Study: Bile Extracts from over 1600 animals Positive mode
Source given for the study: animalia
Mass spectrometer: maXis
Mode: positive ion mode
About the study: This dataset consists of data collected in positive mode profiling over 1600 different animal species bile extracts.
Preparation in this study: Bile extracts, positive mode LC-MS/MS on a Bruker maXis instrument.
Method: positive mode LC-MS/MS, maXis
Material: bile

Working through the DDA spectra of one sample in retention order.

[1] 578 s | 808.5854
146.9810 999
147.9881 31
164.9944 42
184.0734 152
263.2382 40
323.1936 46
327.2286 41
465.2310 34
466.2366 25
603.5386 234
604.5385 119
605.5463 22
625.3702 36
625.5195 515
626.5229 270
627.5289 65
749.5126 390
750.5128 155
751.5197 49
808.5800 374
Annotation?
Ion formula C44H84NNaO8P+; adduct and structure open.
Peaks:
  808.5800 C44H84NNaO8P+ (precursor)
  751.5197 C41H77NaO8P+
  749.5126 C41H75NaO8P+
  263.2382 C18H31O+
  146.9810 C2H5NaO4P+

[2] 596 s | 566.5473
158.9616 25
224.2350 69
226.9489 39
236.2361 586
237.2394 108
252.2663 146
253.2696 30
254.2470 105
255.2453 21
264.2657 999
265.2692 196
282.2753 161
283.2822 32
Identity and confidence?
Lipid: Cer 36:1;O2 (C36H71NO3, [M+H]+).
Peaks:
  282.2753 C18H36NO+
  264.2657 C18H34N+
  254.2470 C16H32NO+
  252.2663 C17H34N+
  236.2361 C16H30N+
  224.2350 C15H30N+

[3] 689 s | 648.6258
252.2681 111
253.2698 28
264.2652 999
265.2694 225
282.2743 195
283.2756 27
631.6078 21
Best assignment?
Head-group and chain ions give ceramide: Cer 18:1;O2/24:1, C42H81NO3, [M+H]+.
Peaks:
  264.2652 C18H34N+
  252.2681 C17H34N+

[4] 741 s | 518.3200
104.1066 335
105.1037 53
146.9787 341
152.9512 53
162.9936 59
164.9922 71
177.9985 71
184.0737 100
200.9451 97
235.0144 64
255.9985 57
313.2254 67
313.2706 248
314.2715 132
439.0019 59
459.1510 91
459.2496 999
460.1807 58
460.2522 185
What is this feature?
[M+Na]+ of LPC 16:0, C24H50NO7P.
Peaks:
  459.2496 C21H41NaO7P+
  313.2706 C19H37O3+
  164.9922 C2H7NaO5P+
  104.1066 C5H14NO+

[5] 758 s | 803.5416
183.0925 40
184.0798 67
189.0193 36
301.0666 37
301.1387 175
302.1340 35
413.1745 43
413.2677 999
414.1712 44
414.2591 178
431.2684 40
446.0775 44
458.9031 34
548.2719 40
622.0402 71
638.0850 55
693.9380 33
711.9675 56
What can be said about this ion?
Ion formula C48H76NaO8+; adduct and structure open.
Peaks:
  301.1387 C16H22NaO4+
